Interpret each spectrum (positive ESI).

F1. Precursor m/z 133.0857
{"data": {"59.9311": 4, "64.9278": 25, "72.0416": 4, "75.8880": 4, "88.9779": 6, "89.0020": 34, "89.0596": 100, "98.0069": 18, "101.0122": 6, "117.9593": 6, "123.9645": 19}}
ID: Unassigned. RT = 11.7 min

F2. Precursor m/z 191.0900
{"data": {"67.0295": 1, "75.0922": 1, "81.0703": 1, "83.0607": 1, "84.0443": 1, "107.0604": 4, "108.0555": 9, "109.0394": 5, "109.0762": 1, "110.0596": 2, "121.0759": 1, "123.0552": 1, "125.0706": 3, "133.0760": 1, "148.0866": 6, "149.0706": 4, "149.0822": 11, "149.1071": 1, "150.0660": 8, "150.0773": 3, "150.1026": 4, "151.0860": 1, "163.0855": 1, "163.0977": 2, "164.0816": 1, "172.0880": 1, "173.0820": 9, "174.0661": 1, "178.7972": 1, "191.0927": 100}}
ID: Composition C9H11N4O+; not identified further. RT = 11.7 min.
Assigned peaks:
  67.0295: C3H3N2+ (loss of C6H8N2O)
  81.0703: C6H9+ (loss of C3H2N4O)
  83.0607: C4H7N2+ (loss of C5H4N2O)
  84.0443: C4H6NO+ (loss of C5H5N3)
  107.0604: C6H7N2+ (loss of C3H4N2O)
  108.0555: C5H6N3+ (loss of C4H5NO)
  109.0394: C5H5N2O+ (loss of C4H6N2)
  109.0762: C6H9N2+ (loss of C3H2N2O)
  121.0759: C7H9N2+ (loss of C2H2N2O)
  123.0552: C6H7N2O+ (loss of C3H4N2)
  125.0706: C6H9N2O+ (loss of C3H2N2)
  133.0760: C8H9N2+ (loss of CH2N2O)
  148.0866: C8H10N3+ (loss of HNCO)
  149.0706: C8H9N2O+ (loss of CH2N2)
  149.0822: C7H9N4+ (loss of C2H2O)
  150.0660: C7H8N3O+ (loss of C2H3N)
  151.0860: C8H11N2O+ (loss of CN2)
  163.0977: C8H11N4+ (loss of CO)
  164.0816: C8H10N3O+ (loss of HCN)
  173.0820: C9H9N4+ (loss of H2O)
  174.0661: C9H8N3O+ (loss of NH3)
  191.0927: C9H11N4O+ precursor

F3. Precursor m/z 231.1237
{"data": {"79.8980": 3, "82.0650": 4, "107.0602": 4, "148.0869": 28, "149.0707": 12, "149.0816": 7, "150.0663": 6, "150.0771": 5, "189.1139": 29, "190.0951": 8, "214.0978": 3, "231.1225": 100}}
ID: Tentative composition C12H15N4O+. RT = 11.7 min.
Ranked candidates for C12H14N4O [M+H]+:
  N-[6-(3,5-dimethylpyrazol-1-yl)-3-pyridinyl]acetamide, CC(=O)Nc1ccc(-n2nc(C)cc2C)nc1 0.13
  CC(=O)Nc1ccc(-n2nc(C)nc2C)cc1 (in silico) 0.03
  other 0.84
Assigned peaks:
  82.0650: C5H8N+ (loss of C7H7N3O)
  107.0602: C6H7N2+ (loss of C6H8N2O)
  148.0869: C8H10N3+ (loss of C4H5NO)
  149.0707: C8H9N2O+ (loss of C4H6N2)
  149.0816: C7H9N4+ (loss of C5H6O)
  150.0663: C7H8N3O+ (loss of C5H7N)
  189.1139: C10H13N4+ (loss of C2H2O)
  214.0978: C12H12N3O+ (loss of NH3)
  231.1225: C12H15N4O+ precursor

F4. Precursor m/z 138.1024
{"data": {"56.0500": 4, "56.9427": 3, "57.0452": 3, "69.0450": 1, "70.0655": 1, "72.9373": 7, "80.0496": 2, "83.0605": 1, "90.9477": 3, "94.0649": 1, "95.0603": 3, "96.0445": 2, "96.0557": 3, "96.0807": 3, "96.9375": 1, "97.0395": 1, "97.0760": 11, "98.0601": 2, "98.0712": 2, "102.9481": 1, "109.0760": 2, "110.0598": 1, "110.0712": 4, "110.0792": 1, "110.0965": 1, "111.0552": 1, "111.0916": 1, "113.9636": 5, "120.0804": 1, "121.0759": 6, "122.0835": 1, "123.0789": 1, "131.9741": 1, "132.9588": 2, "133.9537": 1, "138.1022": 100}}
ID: Composition C7H12N3+; not identified further. RT = 11.8 min.
Assigned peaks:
  56.0500: C3H6N+ (loss of C4H6N2)
  57.0452: C2H5N2+ (loss of C5H7N)
  69.0450: C3H5N2+ (loss of C4H7N)
  70.0655: C4H8N+ (loss of C3H4N2)
  80.0496: C5H6N+ (loss of C2H6N2)
  83.0605: C4H7N2+ (loss of C3H5N)
  94.0649: C6H8N+ (loss of CH4N2)
  95.0603: C5H7N2+ (loss of C2H5N)
  96.0557: C4H6N3+ (loss of C3H6)
  96.0807: C6H10N+ (loss of CH2N2)
  97.0760: C5H9N2+ (loss of C2H3N)
  98.0712: C4H8N3+ (loss of C3H4)
  109.0760: C6H9N2+ (loss of CH3N)
  110.0712: C5H8N3+ (loss of C2H4)
  111.0916: C6H11N2+ (loss of HCN)
  121.0759: C7H9N2+ (loss of NH3)
  138.1022: C7H12N3+ precursor

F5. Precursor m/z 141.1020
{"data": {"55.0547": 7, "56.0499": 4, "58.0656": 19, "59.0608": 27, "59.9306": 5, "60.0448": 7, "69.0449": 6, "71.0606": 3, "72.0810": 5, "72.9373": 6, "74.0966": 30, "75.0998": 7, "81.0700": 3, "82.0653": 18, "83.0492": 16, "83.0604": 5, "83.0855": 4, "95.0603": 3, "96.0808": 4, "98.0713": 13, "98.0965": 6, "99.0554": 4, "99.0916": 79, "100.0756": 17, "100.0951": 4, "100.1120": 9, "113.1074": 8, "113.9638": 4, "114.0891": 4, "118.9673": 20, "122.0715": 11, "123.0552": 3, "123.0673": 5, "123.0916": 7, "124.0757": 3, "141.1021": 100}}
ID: Composition C7H13N2O+; not identified further. RT = 11.8 min.
Assigned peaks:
  55.0547: C4H7+ (loss of C3H6N2O)
  56.0499: C3H6N+ (loss of C4H7NO)
  58.0656: C3H8N+ (loss of C4H5NO)
  59.0608: C2H7N2+ (loss of C5H6O)
  60.0448: C2H6NO+ (loss of C5H7N)
  69.0449: C3H5N2+ (loss of C4H8O)
  71.0606: C3H7N2+ (loss of C4H6O)
  72.0810: C4H10N+ (loss of C3H3NO)
  74.0966: C4H12N+ (loss of C3HNO)
  82.0653: C5H8N+ (loss of C2H5NO)
  83.0492: C5H7O+ (loss of C2H6N2)
  83.0604: C4H7N2+ (loss of C3H6O)
  83.0855: C6H11+ (loss of CH2N2O)
  96.0808: C6H10N+ (loss of CH3NO)
  98.0965: C6H12N+ (loss of HNCO)
  99.0554: C4H7N2O+ (loss of C3H6)
  99.0916: C5H11N2+ (loss of C2H2O)
  100.0756: C5H10NO+ (loss of C2H3N)
  113.1074: C6H13N2+ (loss of CO)
  123.0916: C7H11N2+ (loss of H2O)
  141.1021: C7H13N2O+ precursor

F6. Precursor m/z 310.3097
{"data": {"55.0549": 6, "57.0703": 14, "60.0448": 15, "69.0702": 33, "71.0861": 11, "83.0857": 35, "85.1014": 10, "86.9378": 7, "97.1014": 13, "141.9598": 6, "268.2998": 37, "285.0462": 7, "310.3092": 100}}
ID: Composition C20H40NO+; not identified further. RT = 11.9 min.
Ranked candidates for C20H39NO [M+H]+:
  N-[(Z)-octadec-9-enyl]acetamide, CCCCCCCCC=CCCCCCCCCNC(C)=O 0.30
  other 0.70
Assigned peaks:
  55.0549: C4H7+
  57.0703: C4H9+
  60.0448: C2H6NO+
  69.0702: C5H9+
  71.0861: C5H11+
  83.0857: C6H11+
  85.1014: C6H13+
  97.1014: C7H13+
  268.2998: C18H38N+ (loss of C2H2O)
  310.3092: C20H40NO+ precursor

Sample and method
Organism or sample type: Mus musculus
MS platform: Q Exactive
This injection: sleep: sleep deprivation; extract: methanol-water (1:1); treatment: BBS (control); method: C18 reverse phase, positive mode, Q Exactive; material: stool; latitude and longitude as deposited: 42.06 N, 87.67 W; strain: C57BL/6N; time: surgery
Data set: ONR Primary - Stool
Keywords: sleep, GNPS, ONR, Stool, Metabolomics
